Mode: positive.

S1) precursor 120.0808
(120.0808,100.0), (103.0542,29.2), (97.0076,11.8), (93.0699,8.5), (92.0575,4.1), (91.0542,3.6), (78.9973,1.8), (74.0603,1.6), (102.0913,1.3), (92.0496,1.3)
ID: Composition C8H10N+; not identified further. Confidence 1.00. Retention time: 100 s.
Annotated peaks: 91.0542: C7H7+ loss of CH3N; 92.0496: C6H6N+ loss of C2H4; 93.0699: C7H9+ loss of HCN; 103.0542: C8H7+ loss of NH3; 120.0808: precursor

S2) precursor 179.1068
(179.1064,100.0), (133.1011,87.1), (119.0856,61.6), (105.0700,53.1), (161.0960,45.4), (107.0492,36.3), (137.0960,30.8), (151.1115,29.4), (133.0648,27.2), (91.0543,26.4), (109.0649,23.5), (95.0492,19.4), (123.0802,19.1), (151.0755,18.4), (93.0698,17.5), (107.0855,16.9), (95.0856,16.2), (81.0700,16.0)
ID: Composition C11H15O2+; not identified further. Confidence 1.00. Retention time: 102 s.
Annotated peaks: 81.0700: C6H9+ loss of C5H6O2; 91.0543: C7H7+ loss of C4H8O2; 93.0698: C7H9+ loss of C4H6O2; 95.0492: C6H7O+ loss of C5H8O; 95.0856: C7H11+ loss of C4H4O2; 105.0700: C8H9+ loss of C3H6O2; 107.0492: C7H7O+ loss of C4H8O; 107.0855: C8H11+ loss of C3H4O2; 109.0649: C7H9O+ loss of C4H6O; 119.0856: C9H11+ loss of C2H4O2; 123.0802: C8H11O+ loss of C3H4O; 133.0648: C9H9O+ loss of C2H6O; 137.0960: C9H13O+ loss of C2H2O; 151.0755: C9H11O2+ loss of C2H4; 151.1115: C10H15O+ loss of CO; 161.0960: C11H13O+ loss of H2O; 179.1064: precursor

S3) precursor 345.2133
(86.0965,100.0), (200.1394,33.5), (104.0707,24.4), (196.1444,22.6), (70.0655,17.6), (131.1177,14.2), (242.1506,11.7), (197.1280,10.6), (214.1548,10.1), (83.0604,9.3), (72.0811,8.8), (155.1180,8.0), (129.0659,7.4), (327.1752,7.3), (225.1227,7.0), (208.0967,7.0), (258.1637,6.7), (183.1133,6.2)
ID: Likely formula C15H28N4O5 ([M+H]+, ion C15H29N4O5+). Confidence 0.96. Retention time: 103 s.
Annotated peaks: 70.0655: C4H8N+; 72.0811: C4H10N+; 83.0604: C4H7N2+; 86.0965: C5H12N+; 104.0707: C4H10NO2+; 129.0659: C5H9N2O2+; 131.1177: C6H15N2O+; 155.1180: C8H15N2O+ loss of C7H14N2O4; 183.1133: C9H15N2O2+ loss of C6H14N2O3; 196.1444: C10H18N3O+ loss of C5H11NO4; 197.1280: C10H17N2O2+ loss of C5H12N2O3; 200.1394: C9H18N3O2+ loss of C6H11NO3; 214.1548: C10H20N3O2+ loss of C5H9NO3; 225.1227: C11H17N2O3+ loss of C4H12N2O2; 242.1506: C11H20N3O3+ loss of C4H9NO2

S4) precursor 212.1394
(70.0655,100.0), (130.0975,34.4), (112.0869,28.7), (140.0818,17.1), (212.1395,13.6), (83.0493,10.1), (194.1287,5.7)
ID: Composition C10H18N3O2+; not identified further. Confidence 0.99. Retention time: 103 s.
Annotated peaks: 70.0655: C4H8N+ loss of C6H10N2O2; 83.0493: C5H7O+ loss of C5H11N3O; 112.0869: C5H10N3+ loss of C5H8O2; 130.0975: C5H12N3O+ loss of C5H6O; 140.0818: C6H10N3O+ loss of C4H8O; 194.1287: C10H16N3O+ loss of H2O; 212.1395: precursor

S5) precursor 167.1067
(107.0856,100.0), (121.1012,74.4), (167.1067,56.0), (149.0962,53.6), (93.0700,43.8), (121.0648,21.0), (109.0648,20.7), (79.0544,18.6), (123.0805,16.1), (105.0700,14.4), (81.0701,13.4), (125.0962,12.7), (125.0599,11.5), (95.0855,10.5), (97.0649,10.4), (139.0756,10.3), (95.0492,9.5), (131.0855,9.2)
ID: Likely formula C10H14O2 ([M+H]+, ion C10H15O2+). Confidence 0.79. Retention time: 104 s.
Annotated peaks: 79.0544: C6H7+ loss of C4H8O2; 81.0701: C6H9+ loss of C4H6O2; 93.0700: C7H9+ loss of C3H6O2; 95.0492: C6H7O+ loss of C4H8O; 95.0855: C7H11+ loss of C3H4O2; 97.0649: C6H9O+ loss of C4H6O; 105.0700: C8H9+ loss of C2H6O2; 107.0856: C8H11+ loss of C2H4O2; 109.0648: C7H9O+ loss of C3H6O; 121.0648: C8H9O+ loss of C2H6O; 123.0805: C8H11O+ loss of C2H4O; 125.0599: C7H9O2+ loss of C3H6; 125.0962: C8H13O+ loss of C2H2O; 131.0855: C10H11+ loss of 2 H2O; 139.0756: C8H11O2+ loss of C2H4; 149.0962: C10H13O+ loss of H2O; 167.1067: precursor

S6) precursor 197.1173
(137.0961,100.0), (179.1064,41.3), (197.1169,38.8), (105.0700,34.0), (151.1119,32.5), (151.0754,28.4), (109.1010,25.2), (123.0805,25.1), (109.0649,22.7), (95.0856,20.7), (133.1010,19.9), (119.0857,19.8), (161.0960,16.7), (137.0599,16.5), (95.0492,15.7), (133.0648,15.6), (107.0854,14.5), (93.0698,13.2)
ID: Composition C11H17O3+; not identified further. Confidence 0.99. Retention time: 105 s.
Annotated peaks: 93.0698: C7H9+ loss of C4H8O3; 95.0492: C6H7O+ loss of C5H10O2; 95.0856: C7H11+ loss of C4H6O3; 105.0700: C8H9+ loss of C3H8O3; 107.0854: C8H11+ loss of C3H6O3; 109.0649: C7H9O+ loss of C4H8O2; 109.1010: C8H13+ loss of C3H4O3; 119.0857: C9H11+ loss of C2H6O3; 123.0805: C8H11O+ loss of C3H6O2; 133.0648: C9H9O+ loss of C2H8O2; 137.0599: C8H9O2+ loss of C3H8O; 137.0961: C9H13O+ loss of C2H4O2; 151.0754: C9H11O2+ loss of C2H6O; 151.1119: C10H15O+ loss of CH2O2; 161.0960: C11H13O+ loss of 2 H2O; 179.1064: C11H15O2+ loss of H2O; 197.1169: precursor

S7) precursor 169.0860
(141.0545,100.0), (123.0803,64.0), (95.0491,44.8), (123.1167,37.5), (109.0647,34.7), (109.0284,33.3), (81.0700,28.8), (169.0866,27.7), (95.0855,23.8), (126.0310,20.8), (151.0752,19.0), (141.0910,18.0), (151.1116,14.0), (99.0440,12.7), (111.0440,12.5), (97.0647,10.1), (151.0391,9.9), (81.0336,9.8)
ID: Composition C9H13O3+; not identified further. Confidence 1.00. Retention time: 105 s.
Annotated peaks: 81.0336: C5H5O+ loss of C4H8O2; 81.0700: C6H9+ loss of C3H4O3; 95.0491: C6H7O+ loss of C3H6O2; 95.0855: C7H11+ loss of C2H2O3; 97.0647: C6H9O+ loss of C3H4O2; 99.0440: C5H7O2+ loss of C4H6O; 109.0284: C6H5O2+ loss of C3H8O; 109.0647: C7H9O+ loss of C2H4O2; 111.0440: C6H7O2+ loss of C3H6O; 123.0803: C8H11O+ loss of CH2O2; 126.0310: C6H6O3+•; 141.0545: C7H9O3+ loss of C2H4; 141.0910: C8H13O2+ loss of CO; 151.0752: C9H11O2+ loss of H2O; 169.0866: precursor

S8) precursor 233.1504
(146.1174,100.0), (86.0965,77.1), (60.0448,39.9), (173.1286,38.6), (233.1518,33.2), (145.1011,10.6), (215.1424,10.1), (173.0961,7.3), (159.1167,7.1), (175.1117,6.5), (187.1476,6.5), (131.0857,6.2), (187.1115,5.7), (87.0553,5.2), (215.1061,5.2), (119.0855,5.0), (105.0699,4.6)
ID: Likely formula C10H20N2O4 ([M+H]+, ion C10H21N2O4+). Class: Carboxylic acids and derivatives. Confidence 0.95. Retention time: 107 s.
Chance of each structure for C10H20N2O4 [M+H]+: CCC(C)C(NC(=O)C(N)CO)C(=O)OC (in silico): 0.12; other: 0.88
Annotated peaks: 60.0448: C2H6NO+ loss of C8H15NO3; 86.0965: C5H12N+ loss of C5H9NO4; 87.0553: C3H7N2O+ loss of C7H14O3; 105.0699: C8H9+ loss of C2H12N2O4; 119.0855: C9H11+ loss of CH10N2O4; 146.1174: C7H16NO2+ loss of C3H5NO2; 173.1286: C8H17N2O2+ loss of C2H4O2; 233.1518: precursor

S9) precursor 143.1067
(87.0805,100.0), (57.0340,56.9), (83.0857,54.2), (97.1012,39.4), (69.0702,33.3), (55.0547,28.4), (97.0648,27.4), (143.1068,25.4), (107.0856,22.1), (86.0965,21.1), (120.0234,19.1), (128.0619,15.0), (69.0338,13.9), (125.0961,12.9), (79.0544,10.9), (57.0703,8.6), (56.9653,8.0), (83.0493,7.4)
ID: Formula only (level 4): C8H14O2, [M+H]+. Retention time: 107 s.
Annotated peaks: 55.0547: C4H7+ loss of C4H8O2; 57.0340: C3H5O+ loss of C5H10O; 57.0703: C4H9+ loss of C4H6O2; 69.0338: C4H5O+ loss of C4H10O; 69.0702: C5H9+ loss of C3H6O2; 79.0544: C6H7+ loss of C2H8O2; 83.0493: C5H7O+ loss of C3H8O; 83.0857: C6H11+ loss of C2H4O2; 87.0805: C5H11O+ loss of C3H4O; 97.0648: C6H9O+ loss of C2H6O; 97.1012: C7H13+ loss of CH2O2; 107.0856: C8H11+ loss of 2 H2O; 125.0961: C8H13O+ loss of H2O; 143.1068: precursor

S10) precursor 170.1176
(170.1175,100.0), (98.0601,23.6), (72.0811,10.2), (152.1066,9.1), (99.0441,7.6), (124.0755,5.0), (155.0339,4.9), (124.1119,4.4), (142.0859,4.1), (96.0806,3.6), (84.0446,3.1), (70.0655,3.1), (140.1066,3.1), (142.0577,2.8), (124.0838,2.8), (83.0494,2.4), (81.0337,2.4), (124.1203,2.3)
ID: Composition C9H16NO2+; not identified further. Confidence 0.99. Retention time: 109 s.
Annotated peaks: 70.0655: C4H8N+ loss of C5H8O2; 72.0811: C4H10N+ loss of C5H6O2; 81.0337: C5H5O+ loss of C4H11NO; 83.0494: C5H7O+ loss of C4H9NO; 84.0446: C4H6NO+ loss of C5H10O; 96.0806: C6H10N+ loss of C3H6O2; 98.0601: C5H8NO+ loss of C4H8O; 99.0441: C5H7O2+ loss of C4H9N; 124.0755: C7H10NO+ loss of C2H6O; 124.1119: C8H14N+ loss of CH2O2; 140.1066: C8H14NO+ loss of CH2O; 142.0859: C7H12NO2+ loss of C2H4; 152.1066: C9H14NO+ loss of H2O; 170.1175: precursor

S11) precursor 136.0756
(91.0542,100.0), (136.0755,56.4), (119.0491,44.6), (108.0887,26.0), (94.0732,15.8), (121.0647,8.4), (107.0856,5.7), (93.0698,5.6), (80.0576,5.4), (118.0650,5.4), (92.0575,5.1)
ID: Composition C8H10NO+; not identified further. Confidence 1.00. Retention time: 112 s.
Annotated peaks: 91.0542: C7H7+ loss of CH3NO; 93.0698: C7H9+ loss of HNCO; 118.0650: C8H8N+ loss of H2O; 119.0491: C8H7O+ loss of NH3; 136.0755: precursor

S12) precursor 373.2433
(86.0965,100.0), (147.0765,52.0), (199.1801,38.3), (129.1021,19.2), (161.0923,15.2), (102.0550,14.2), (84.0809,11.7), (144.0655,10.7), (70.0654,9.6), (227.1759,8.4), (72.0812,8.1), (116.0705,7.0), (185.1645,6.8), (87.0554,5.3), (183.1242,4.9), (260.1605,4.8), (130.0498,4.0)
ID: Likely formula C17H32N4O5 ([M+H]+, ion C17H33N4O5+). Confidence 0.94. Retention time: 116 s.
Annotated peaks: 70.0654: C4H8N+; 72.0812: C4H10N+; 84.0809: C5H10N+; 86.0965: C5H12N+; 87.0554: C3H7N2O+; 102.0550: C4H8NO2+; 116.0705: C5H10NO2+; 129.1021: C6H13N2O+; 130.0498: C5H8NO3+; 144.0655: C6H10NO3+; 147.0765: C5H11N2O3+; 161.0923: C6H13N2O3+; 183.1242: C8H15N4O+ loss of C9H18O4; 185.1645: C10H21N2O+ loss of C7H12N2O4; 199.1801: C11H23N2O+ loss of C6H10N2O4; 227.1759: C12H23N2O2+ loss of C5H10N2O3; 260.1605: C11H22N3O4+ loss of C6H11NO

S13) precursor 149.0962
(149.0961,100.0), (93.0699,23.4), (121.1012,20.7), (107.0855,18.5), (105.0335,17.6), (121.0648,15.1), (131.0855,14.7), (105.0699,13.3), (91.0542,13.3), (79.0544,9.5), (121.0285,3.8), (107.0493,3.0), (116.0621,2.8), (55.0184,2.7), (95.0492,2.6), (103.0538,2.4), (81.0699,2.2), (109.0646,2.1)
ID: Composition C10H13O+; not identified further. Confidence 1.00. Retention time: 118 s.
Annotated peaks: 55.0184: C3H3O+ loss of C7H10; 79.0544: C6H7+ loss of C4H6O; 81.0699: C6H9+ loss of C4H4O; 91.0542: C7H7+ loss of C3H6O; 93.0699: C7H9+ loss of C3H4O; 95.0492: C6H7O+ loss of C4H6; 103.0538: C8H7+ loss of C2H6O; 105.0335: C7H5O+ loss of C3H8; 105.0699: C8H9+ loss of C2H4O; 107.0493: C7H7O+ loss of C3H6; 107.0855: C8H11+ loss of C2H2O; 109.0646: C7H9O+ loss of C3H4; 116.0621: C9H8+•; 121.0648: C8H9O+ loss of C2H4; 131.0855: C10H11+ loss of H2O; 149.0961: precursor

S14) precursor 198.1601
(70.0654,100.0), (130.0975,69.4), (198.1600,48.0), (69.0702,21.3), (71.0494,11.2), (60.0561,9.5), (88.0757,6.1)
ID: Likely formula C10H19N3O ([M+H]+, ion C10H20N3O+). Confidence 0.90. Retention time: 119 s.
Annotated peaks: 69.0702: C5H9+ loss of C5H11N3O; 70.0654: C4H8N+ loss of C6H12N2O; 71.0494: C4H7O+ loss of C6H13N3; 88.0757: C4H10NO+ loss of C6H10N2; 130.0975: C5H12N3O+ loss of C5H8; 198.1600: precursor

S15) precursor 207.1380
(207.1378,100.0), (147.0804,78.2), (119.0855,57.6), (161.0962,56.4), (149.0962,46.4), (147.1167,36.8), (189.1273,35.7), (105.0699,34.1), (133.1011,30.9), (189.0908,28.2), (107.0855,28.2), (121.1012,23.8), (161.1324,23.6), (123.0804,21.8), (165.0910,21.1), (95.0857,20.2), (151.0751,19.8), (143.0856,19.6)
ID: Composition C13H19O2+; not identified further. Confidence 1.00. Retention time: 120 s.
Annotated peaks: 95.0857: C7H11+ loss of C6H8O2; 105.0699: C8H9+ loss of C5H10O2; 107.0855: C8H11+ loss of C5H8O2; 119.0855: C9H11+ loss of C4H8O2; 123.0804: C8H11O+ loss of C5H8O; 143.0856: C11H11+ loss of C2H8O2; 147.0804: C10H11O+ loss of C3H8O; 147.1167: C11H15+ loss of C2H4O2; 149.0962: C10H13O+ loss of C3H6O; 151.0751: C9H11O2+ loss of C4H8; 161.0962: C11H13O+ loss of C2H6O; 161.1324: C12H17+ loss of CH2O2; 165.0910: C10H13O2+ loss of C3H6; 189.1273: C13H17O+ loss of H2O; 207.1378: precursor

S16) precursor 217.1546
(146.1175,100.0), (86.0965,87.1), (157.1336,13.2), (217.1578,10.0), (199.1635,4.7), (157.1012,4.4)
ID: Composition C10H21N2O3+; not identified further. Class: Carboxylic acids and derivatives. Confidence 1.00. Retention time: 121 s.
Annotated peaks: 86.0965: C5H12N+ loss of C5H9NO3; 146.1175: C7H16NO2+ loss of C3H5NO; 157.1336: C8H17N2O+ loss of C2H4O2

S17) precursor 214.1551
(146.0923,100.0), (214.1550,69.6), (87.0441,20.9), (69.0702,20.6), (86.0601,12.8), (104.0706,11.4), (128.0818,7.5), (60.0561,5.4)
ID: Likely formula C10H19N3O2 ([M+H]+, ion C10H20N3O2+). Confidence 0.99. Retention time: 122 s.
Chance of each structure for C10H19N3O2 [M+H]+: CC(C)=CCNC(N)=NCCCC(=O)O: 0.21; N-(3-carboxypropyl)-N-(3-methyl-2-butenyl) guanidine, CC(C)=CCN(CCCC(=O)O)C(=N)N: 0.10; CC(C)=CCOC(=O)CCCN=C(N)N (in silico): 0.06; other: 0.63
Annotated peaks: 69.0702: C5H9+ loss of C5H11N3O2; 86.0601: C4H8NO+ loss of C6H12N2O; 87.0441: C4H7O2+ loss of C6H13N3; 104.0706: C4H10NO2+ loss of C6H10N2; 128.0818: C5H10N3O+ loss of C5H10O; 146.0923: C5H12N3O2+ loss of C5H8; 214.1550: precursor

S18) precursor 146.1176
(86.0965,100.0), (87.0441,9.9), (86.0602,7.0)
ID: Composition C7H16NO2+; not identified further. Class: Carboxylic acids and derivatives. Confidence 1.00. Retention time: 123 s.
Annotated peaks: 86.0602: C4H8NO+ loss of C3H8O; 86.0965: C5H12N+ loss of C2H4O2; 87.0441: C4H7O2+ loss of C3H9N

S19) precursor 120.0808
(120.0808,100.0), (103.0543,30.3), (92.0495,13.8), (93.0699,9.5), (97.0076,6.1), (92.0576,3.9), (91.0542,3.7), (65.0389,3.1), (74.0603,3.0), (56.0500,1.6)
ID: Composition C8H10N+; not identified further. Confidence 1.00. Retention time: 124 s.
Annotated peaks: 56.0500: C3H6N+ loss of C5H4; 65.0389: C5H5+ loss of C3H5N; 91.0542: C7H7+ loss of CH3N; 92.0495: C6H6N+ loss of C2H4; 93.0699: C7H9+ loss of HCN; 103.0543: C8H7+ loss of NH3

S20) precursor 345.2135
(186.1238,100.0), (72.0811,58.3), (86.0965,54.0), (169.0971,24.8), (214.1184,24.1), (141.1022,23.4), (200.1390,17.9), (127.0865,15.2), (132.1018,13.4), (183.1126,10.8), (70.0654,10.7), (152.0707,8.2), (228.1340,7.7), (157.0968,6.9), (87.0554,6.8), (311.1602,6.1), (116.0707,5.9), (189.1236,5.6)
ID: Likely formula C15H28N4O5 ([M+H]+, ion C15H29N4O5+). Confidence 0.90. Retention time: 125 s.
Chance of each structure for C15H28N4O5 [M+H]+: Val-Asn-Ile, CCC(C)C(NC(=O)C(CC(N)=O)NC(=O)C(N)C(C)C)C(=O)O: 0.17; Val-Asn-Leu, CC(C)CC(NC(=O)C(CC(N)=O)NC(=O)C(N)C(C)C)C(=O)O: 0.14; other: 0.69
Annotated peaks: 70.0654: C4H8N+; 72.0811: C4H10N+; 86.0965: C5H12N+; 87.0554: C3H7N2O+; 116.0707: C5H10NO2+; 127.0865: C6H11N2O+; 132.1018: C6H14NO2+; 141.1022: C7H13N2O+; 152.0707: C8H10NO2+ loss of C7H19N3O3; 157.0968: C7H13N2O2+ loss of C8H16N2O3; 169.0971: C8H13N2O2+ loss of C7H16N2O3; 183.1126: C9H15N2O2+ loss of C6H14N2O3; 186.1238: C8H16N3O2+ loss of C7H13NO3; 189.1236: C8H17N2O3+ loss of C7H12N2O2; 200.1390: C9H18N3O2+ loss of C6H11NO3; 214.1184: C9H16N3O3+ loss of C6H13NO2; 228.1340: C10H18N3O3+ loss of C5H11NO2

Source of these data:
Source given for the study: environmental samples
Mass spectrometer: Q Exactive
Study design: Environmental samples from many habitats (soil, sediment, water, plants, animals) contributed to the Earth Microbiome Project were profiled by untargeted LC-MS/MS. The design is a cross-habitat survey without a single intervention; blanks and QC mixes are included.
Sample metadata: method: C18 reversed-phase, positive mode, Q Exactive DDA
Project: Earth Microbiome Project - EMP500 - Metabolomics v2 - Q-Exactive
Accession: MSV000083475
